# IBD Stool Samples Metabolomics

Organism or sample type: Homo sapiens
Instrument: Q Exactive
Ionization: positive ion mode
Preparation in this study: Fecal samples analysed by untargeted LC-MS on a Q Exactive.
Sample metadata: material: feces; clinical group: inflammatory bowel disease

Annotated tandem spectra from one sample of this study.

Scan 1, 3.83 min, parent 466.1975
STRONG, 20-100%: m/z 163.087 [C9H11N2O+],285.124 [C16H17N2O3+],304.118 [C16H18NO5+],406.176 [C23H24N3O4+ (C2H4O2 lost)],466.197 [C25H28N3O6+ precursor]
WEAK, 0-20%: m/z 74.893,113.060 [C6H9O2+],155.115,189.103 [C11H13N2O+],212.095 [C13H12N2O+•],225.103 [C14H13N2O+],239.118 [C15H15N2O+],286.129,291.778,297.124 [C17H17N2O3+],305.123,312.280,319.129 [C16H19N2O5+],343.129 [C18H19N2O5+],345.207,388.167 [C23H22N3O3+ (C2H6O3 lost)],389.151 [C23H21N2O4+ (C2H7NO2 lost)],391.153 [C22H21N3O4+•],392.160 [C22H22N3O4+ (C3H6O2 lost)],407.181,449.172 [C25H25N2O6+ (NH3 lost)],451.176 [C24H25N3O6+•]
What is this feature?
Ion C25H28N3O6+, likely [M+H]+ of C25H27N3O6; structure open. Estimated probability 0.96.
Possible structures for C25H27N3O6 [M+H]+ (probability): Uroerythrin, C=CC1=C(C)C(=O)N=C1C=c1[nH]c(=Cc2[nH]c(O)c(C)c2CCC(=O)O)c(CCC(=O)O)c1C (0.29) | C=CC1=C(C)C(=Cc2[nH]c(C=C3NC(=O)C(C)=C3CCC(=O)O)c(CCC(=O)O)c2C)NC1=O (0.25) | not listed (0.46)

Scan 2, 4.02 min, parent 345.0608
STRONG, 20-100%: m/z 330.037 [C16H10O8+•],345.061 [C17H13O8+ precursor]
WEAK, 0-20%: m/z 80.948,90.977,91.890,137.024,331.041,332.044
Identity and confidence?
Ion C17H13O8+, likely [M+H]+ of C17H12O8; structure open. Class: Flavonoids. Estimated probability 0.94.

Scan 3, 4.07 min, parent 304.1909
STRONG, 20-100%: m/z 86.097 [C5H12N+],90.977,123.044 [C7H7O2+],304.191 [C18H26NO3+ precursor]
WEAK, 0-20%: m/z 67.055 [C5H7+],69.070 [C5H9+],81.070 [C6H9+],84.081 [C5H10N+],91.890,102.126,104.112,111.080 [C7H11O+],112.076 [C6H10NO+],121.061,121.102 [C9H13+],161.061 [C10H9O2+],166.944,168.967,180.102 [C10H14NO2+],182.155 [C11H20NO+],194.155 [C12H20NO+]
Which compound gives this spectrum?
Ion formula C18H26NO3+; adduct and structure open. Estimated probability 1.00.

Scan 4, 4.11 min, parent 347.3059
STRONG, 20-100%: m/z 212.201 [C13H26NO+]
WEAK, 0-20%: m/z 91.054,136.113,155.143,213.205,347.306 [C22H39N2O+ precursor]
Which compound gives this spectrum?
Ion C22H39N2O+, likely [M]+ of C22H39N2O; structure open. Estimated probability 0.91.
Possible structures for C22H39N2O [M]+ (probability): benzyl-[3-(decanoylamino)propyl]-dimethylazanium, CCCCCCCCCC(=O)NCCC[N+](C)(C)Cc1ccccc1 (0.48) | benzyl-[2-(decanoylamino)propyl]-dimethylazanium, CCCCCCCCCC(=O)NC(C)C[N+](C)(C)Cc1ccccc1 (0.06) | not listed (0.46)

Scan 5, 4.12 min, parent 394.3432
STRONG, 20-100%: m/z 100.076 [C5H10NO+],394.343 [C23H44N3O2+ precursor]
WEAK, 0-20%: m/z 72.081 [C4H10N+],101.079,171.149,264.232,278.248 [C18H32NO+],279.251,377.316
Annotation?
Ion C23H44N3O2+, likely [M+H]+ of C23H43N3O2; structure open. Estimated probability 0.97.
Possible structures for C23H43N3O2 [M+H]+ (probability): CCCCCC=CCC=CCCCC(=O)NCCCCNCCCNC(C)=O (in silico) (0.15) | not listed (0.85)

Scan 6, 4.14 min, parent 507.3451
STRONG, 20-100%: m/z 87.055 [C3H7N2O+],133.061 [C4H9N2O3+],321.258,339.269 [C24H35O+],471.322 [C28H43N2O4+ (2 H2O lost)]
WEAK, 0-20%: m/z 64.978,79.054,81.070 [C6H9+],85.028,88.039 [C3H6NO2+],90.977,91.890,125.096 [C8H13O+],134.064,134.106,135.117 [C10H15+],145.102 [C11H13+],173.133 [C13H17+],183.061,193.875,211.149 [C16H19+],225.164 [C17H21+],239.179,295.241 [C22H31+],322.261,442.442,454.296 [C28H40NO4+ (2 H2O + NH3 lost)],472.326
What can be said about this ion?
C28H46N2O6, [M+H]+: Asn-UDCA or an isomer (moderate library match). CC(CCC(=O)NC(CC(N)=O)C(=O)O)C1CCC2C3C(O)CC4CC(O)CCC4(C)C3CCC12C The isomer Asn-DCA (CC(CCC(=O)NC(CC(N)=O)C(=O)O)C1CCC2C3CCC4CC(O)CCC4(C)C3CC(O)C12C) fits about as well.

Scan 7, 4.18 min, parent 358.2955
STRONG, 20-100%: m/z 62.060 [C2H8NO+],322.274 [C20H36NO2+ (2 H2O lost)]
WEAK, 0-20%: m/z 67.055 [C5H7+],71.086,81.070 [C6H9+],85.101,95.086 [C7H11+],99.081,109.101,111.081,113.096,121.101,123.080,131.086,133.102,135.117,147.117,149.132,161.133,228.196 [C13H26NO2+],240.196,242.212,243.212,279.232 [C18H31O2+ (C2H9NO2 lost)],323.260,323.278,340.285 [C20H38NO3+ (H2O lost)],341.288
Which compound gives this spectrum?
Ion formula C20H40NO4+; adduct and structure open. Estimated probability 0.99.

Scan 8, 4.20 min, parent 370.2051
STRONG, 20-100%: m/z 67.055 [C5H7+],81.070 [C6H9+],91.054 [C7H7+],93.070 [C7H9+],105.070 [C8H9+],116.071 [C5H10NO2+],119.086 [C9H11+],122.027 [C3H8NO2S+],132.012 [C4H6NO2S+],133.102 [C10H13+],147.117 [C11H15+],189.164 [C14H21+],310.183 [C17H28NO2S+ (C2H4O2 lost)],324.199 [C18H30NO2S+ (CH2O2 lost)],370.205 [C19H32NO4S+ precursor]
WEAK, 0-20%: m/z 79.055 [C6H7+],95.086 [C7H11+],107.086 [C8H11+],109.102 [C8H13+],113.060 [C6H9O2+],121.102 [C9H13+],123.117 [C9H15+],147.081 [C10H11O+],148.121,190.168,192.033 [C6H10NO4S+],231.175 [C16H23O+],264.179 [C16H26NS+]
Identity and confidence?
Ion C19H32NO4S+, likely [M+H]+ of C19H31NO4S; structure open. Estimated probability 0.88.
Possible structures for C19H31NO4S [M+H]+ (probability): CCCCCCCC=CC=CC=CC(CC(=O)O)SCC(N)C(=O)O (in silico) (0.14) | not listed (0.86)

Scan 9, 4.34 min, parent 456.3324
STRONG, 20-100%: m/z 60.081 [C3H10N+],85.029 [C4H5O2+],121.102 [C9H13+],135.117 [C10H15+],456.332 [C25H46NO6+ precursor]
WEAK, 0-20%: m/z 67.055 [C5H7+],69.070 [C5H9+],81.070 [C6H9+],83.086,86.032,91.890,93.070 [C7H9+],95.086 [C7H11+],107.086 [C8H11+],109.101 [C8H13+],119.086,133.101 [C10H13+],144.102 [C7H14NO2+],147.117 [C11H15+],149.096,149.133 [C11H17+],159.117 [C12H15+],161.133 [C12H17+],165.128 [C11H17O+],277.216 [C18H29O2+],361.238 [C22H33O4+ (C3H13NO2 lost)],379.248 [C22H35O5+ (C3H11NO lost)],380.251
Identity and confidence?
Lipid: CAR 18:2;O2 (C25H45NO6, [M+H]+).

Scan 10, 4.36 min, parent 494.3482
STRONG, 20-100%: m/z 74.060 [C3H8NO+],102.055 [C4H8NO2+],120.066 [C4H10NO3+],339.269,458.327 [C28H44NO4+ (2 H2O lost)]
WEAK, 0-20%: m/z 56.050 [C3H6N+],81.070 [C6H9+],83.086 [C6H11+],91.889,95.086 [C7H11+],107.086 [C8H11+],118.086 [C5H12NO2+],121.069,135.117 [C10H15+],147.117 [C11H15+],159.117 [C12H15+],163.148 [C12H19+],175.148 [C13H19+],199.149 [C15H19+],201.164 [C15H21+],211.148 [C16H19+],215.179 [C16H23+],225.164 [C17H21+],229.159 [C16H21O+],321.257,322.261,340.272,459.328
Which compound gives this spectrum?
Ion C28H48NO6+, likely [M+H]+ of C28H47NO6; structure open. Class: Steroids and steroid derivatives. Estimated probability 0.96.
Possible structures for C28H47NO6 [M+H]+ (probability): CC(O)C(NC(=O)CCC(C)C1CCC2C3C(O)CC4CCCCC4(C)C3CC(O)C12C)C(=O)O (in silico) (0.06) | Thr-DCA, CC(O)C(NC(=O)CCC(C)C1CCC2C3CCC4CC(O)CCC4(C)C3CC(O)C12C)C(=O)O (0.06) | not listed (0.88)

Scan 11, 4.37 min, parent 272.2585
STRONG, 20-100%: m/z 104.071 [C4H10NO2+],254.248 [C16H32NO+ (H2O lost)],272.259 [C16H34NO2+ precursor]
WEAK, 0-20%: m/z 55.055 [C4H7+],56.050 [C3H6N+],57.070 [C4H9+],58.066 [C3H8N+],67.055 [C5H7+],69.070 [C5H9+],71.086 [C5H11+],79.054 [C6H7+],81.070 [C6H9+],83.086 [C6H11+],85.101 [C6H13+],90.977,91.891,93.070 [C7H9+],95.086 [C7H11+],97.101 [C7H13+],107.086 [C8H11+],109.101 [C8H13+],121.101 [C9H13+],175.148,224.238 [C15H30N+ (CH4O2 lost)],228.196 [C13H26NO2+ (C3H8 lost)],236.237 [C16H30N+ (2 H2O lost)],254.212,255.251
Best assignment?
Ion formula C16H34NO2+; adduct and structure open. Estimated probability 0.96.

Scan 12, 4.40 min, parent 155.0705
STRONG, 20-100%: m/z 95.049 [C6H7O+ (C2H4O2 lost)],127.076 [C7H11O2+ (CO lost)],155.071 [C8H11O3+ precursor]
WEAK, 0-20%: m/z 65.039,67.055 [C5H7+ (C3H4O3 lost)],71.049 [C4H7O+ (C4H4O2 lost)],72.937,81.034,96.053,96.057,97.065 [C6H9O+ (C2H2O2 lost)],111.044,112.052,113.108,113.964,114.055,123.044,125.060 [C7H9O2+ (CH2O lost)]
Best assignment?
Ion formula C8H11O3+; adduct and structure open. Estimated probability 1.00.

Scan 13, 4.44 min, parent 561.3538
STRONG, 20-100%: m/z 159.117 [C12H15+],199.149 [C15H19+],209.133 [C16H17+],213.164 [C16H21+],227.143 [C16H19O+],227.179 [C17H23+],236.092 [C12H14NO4+],319.243 [C24H31+],337.253 [C24H33O+],338.257,490.296 [C31H40NO4+ (H9NO3 lost)],491.300,508.307 [C31H42NO5+ (2 H2O + NH3 lost)]
WEAK, 0-20%: m/z 105.070 [C8H9+],121.102 [C9H13+],131.086 [C10H11+],135.117 [C10H15+],136.040 [C7H6NO2+],145.102 [C11H13+],154.050 [C7H8NO3+],171.117 [C13H15+],185.133 [C14H17+],192.066 [C10H10NO3+],218.081 [C12H12NO3+],229.159 [C16H21O+],241.195 [C18H25+],509.308,526.318 [C31H44NO6+ (H2O + NH3 lost)]
Which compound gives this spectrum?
Ion C31H49N2O7+, likely [M+NH4]+ of C31H45NO7; structure open. Estimated probability 0.95.
Possible structures for C31H45NO7 [M+NH4]+ (probability): CC(CCC(=O)Nc1ccc(O)c(C(=O)O)c1)C1CCC2C3C(O)CC4CC(O)CCC4(C)C3CC(O)C12C (in silico) (0.15) | not listed (0.85)

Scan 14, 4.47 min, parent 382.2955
STRONG, 20-100%: m/z 60.081 [C3H10N+],69.070 [C5H9+],85.029 [C4H5O2+],109.101 [C8H13+],382.296 [C22H40NO4+ precursor]
WEAK, 0-20%: m/z 55.055,57.070,70.074,81.070 [C6H9+],83.086 [C6H11+],86.032,91.889,95.086 [C7H11+],97.101 [C7H13+],99.044 [C5H7O2+],111.117,123.117 [C9H15+],133.102,139.113 [C9H15O+],141.055,144.102 [C7H14NO2+],147.117 [C11H15+],153.128 [C10H17O+],155.071 [C8H11O3+],203.180 [C15H23+],241.144,255.160 [C14H23O4+],267.159
Identity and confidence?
Ion formula C22H40NO4+; adduct and structure open. Estimated probability 1.00.

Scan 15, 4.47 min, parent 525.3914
STRONG, 20-100%: m/z 81.070 [C6H9+],145.102 [C11H13+],159.117 [C12H15+],199.149 [C15H19+],213.165 [C16H21+],227.180 [C17H23+],236.092 [C12H14NO4+],253.195 [C19H25+],319.242,337.253,379.300 [C27H39O+],454.332 [C29H44NO3+ (H9NO3 lost)],455.335,472.342 [C29H46NO4+ (2 H2O + NH3 lost)],490.296
WEAK, 0-20%: m/z 76.040 [C2H6NO2+],95.086 [C7H11+],97.101 [C7H13+],107.086 [C8H11+],109.102 [C8H13+],133.101 [C10H13+],135.117 [C10H15+],171.117 [C13H15+],173.133 [C13H17+],185.133 [C14H17+],227.143 [C16H19O+],241.195 [C18H25+],473.346
What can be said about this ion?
Ion C29H53N2O6+, likely [M+NH4]+ of C29H49NO6; structure open. Estimated probability 0.95.

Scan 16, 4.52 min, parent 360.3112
STRONG, 20-100%: m/z 62.061 [C2H8NO+],324.290 [C20H38NO2+ (2 H2O lost)]
WEAK, 0-20%: m/z 67.030,71.086 [C5H11+],83.086,91.890,95.086 [C7H11+],111.117 [C8H15+],175.040,186.092,325.273 [C20H37O3+ (H2O + NH3 lost)],325.293,342.300 [C20H40NO3+ (H2O lost)]
Best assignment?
Ion C20H42NO4+, likely [M+H]+ of C20H41NO4; structure open. Estimated probability 0.96.
Possible structures for C20H41NO4 [M+H]+ (probability): 9,10-dihydroxy-N-(2-hydroxyethyl)octadecanamide, CCCCCCCCC(O)C(O)CCCCCCCC(=O)NCCO (0.10) | not listed (0.90)

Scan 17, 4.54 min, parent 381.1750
STRONG, 20-100%: m/z 85.029 [C4H5O2+],95.049 [C6H7O+],99.044 [C5H7O2+],155.071 [C8H11O3+]
WEAK, 0-20%: m/z 59.050 [C3H7O+],64.978,69.034 [C4H5O+],69.070 [C5H9+],71.050 [C4H7O+],75.044 [C3H7O2+],81.034 [C5H5O+],91.889,95.086,97.065 [C6H9O+],109.029 [C6H5O2+],111.044 [C6H7O2+],113.060 [C6H9O2+],125.060 [C7H9O2+],127.039 [C6H7O3+],127.076 [C7H11O2+],141.055 [C7H9O3+],156.074,159.065 [C7H11O4+],173.081 [C8H13O4+],257.190,320.758,363.301,365.139
What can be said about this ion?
Ion formula C16H29O10+; adduct and structure open. Estimated probability 0.98.
Possible structures for C16H30O11 [M+H-H2O]+ (probability): COCC1OC(OC2C(COC)OC(O)C(OC)C2O)C(OC)C(O)C1O (0.30) | COCC1OC(OC2C(COC)OC(O)C(O)C2OC)C(O)C(OC)C1O (0.12) | not listed (0.58)

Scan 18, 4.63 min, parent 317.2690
STRONG, 20-100%: m/z 55.055 [C4H7+],57.070 [C4H9+],69.070 [C5H9+],81.070 [C6H9+],83.086 [C6H11+],95.086 [C7H11+],97.101 [C7H13+],109.101 [C8H13+],111.117 [C8H15+],123.117 [C9H15+],133.102 [C10H13+],147.117 [C11H15+],161.133 [C12H17+],163.148 [C12H19+],245.227 [C18H29+ (H8O4 lost)],263.237 [C18H31O+ (3 H2O lost)]
WEAK, 0-20%: m/z 60.045,67.055 [C5H7+],71.086 [C5H11+],107.086 [C8H11+],119.086 [C9H11+],121.101 [C9H13+],125.133 [C9H17+],135.117 [C10H15+],149.133 [C11H17+],175.149,179.144,189.164
Which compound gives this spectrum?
Ion C18H37O4+, likely [M+H]+ of C18H36O4; structure open. Class: Fatty Acyls. Estimated probability 0.97.

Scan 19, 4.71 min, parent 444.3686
STRONG, 20-100%: m/z 85.029 [C4H5O2+],444.369 [C25H50NO5+ precursor]
WEAK, 0-20%: m/z 57.070,60.081 [C3H10N+],69.070,81.070,86.032,91.890,95.086,109.101,144.102,149.133,152.959,367.285 [C22H39O4+ (C3H11NO lost)]
Which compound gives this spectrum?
acylcarnitine; CAR 18:0;O; C25H49NO5; [M+H]+.

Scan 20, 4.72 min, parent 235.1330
STRONG, 20-100%: m/z 235.133 [C14H19O3+ precursor]
WEAK, 0-20%: m/z 53.926,57.070 [C4H9+],90.977,107.086 [C8H11+],108.909,132.991,145.101 [C11H13+ (C3H6O3 lost)],161.060 [C10H9O2+ (C4H10O lost)],172.978,175.113 [C12H15O+ (C2H4O2 lost)],179.070 [C10H11O3+ (C4H8 lost)],189.128 [C13H17O+ (CH2O2 lost)],195.825,195.834,217.123 [C14H17O2+ (H2O lost)]
Identity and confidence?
Ion formula C14H19O3+; adduct and structure open. Estimated probability 0.98.

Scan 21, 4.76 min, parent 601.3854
STRONG, 20-100%: m/z 109.102 [C8H13+],136.040 [C7H6NO2+],145.102 [C11H13+],159.117 [C12H15+],169.102 [C13H13+],223.148 [C17H19+],235.170 [C15H23O2+],251.180 [C19H23+],269.190 [C19H25O+],278.139 [C15H20NO4+],295.207 [C21H27O+],377.284 [C27H37O+],395.295 [C27H39O2+],396.298,413.306 [C27H41O3+],530.329 [C34H44NO4+ (H9NO3 lost)],548.340 [C34H46NO5+ (2 H2O + NH3 lost)],566.347 [C34H48NO6+ (H2O + NH3 lost)]
WEAK, 0-20%: m/z 121.102 [C9H13+],155.071 [C8H11O3+],157.102 [C12H13+],171.117 [C13H15+],197.133 [C15H17+],209.133 [C16H17+],225.165 [C17H21+],249.165 [C19H21+],253.195 [C19H25+],378.288
Best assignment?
Ion C34H53N2O7+, likely [M+NH4]+ of C34H49NO7; structure open. Class: Steroids and steroid derivatives. Estimated probability 0.90.

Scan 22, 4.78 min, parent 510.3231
STRONG, 20-100%: m/z 81.070 [C6H9+],93.070 [C7H9+],95.086 [C7H11+],105.070 [C8H9+],107.086 [C8H11+],109.101 [C8H13+],119.086 [C9H11+],121.101 [C9H13+],133.102 [C10H13+],135.117 [C10H15+],136.040 [C7H6NO2+],147.117 [C11H15+],149.133 [C11H17+],154.050 [C7H8NO3+],159.117 [C12H15+],161.133 [C12H17+],173.133 [C13H17+],175.148 [C13H19+],177.128 [C12H17O+],187.149 [C14H19+],201.164 [C15H21+],211.149 [C16H19+],215.180 [C16H23+],236.092 [C12H14NO4+],321.258 [C24H33+],339.269 [C24H35O+],492.311 [C31H42NO4+ (H2O lost)],493.315
What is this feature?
Best ion formula, uncertain: C31H44NO5+. Estimated probability 0.70.
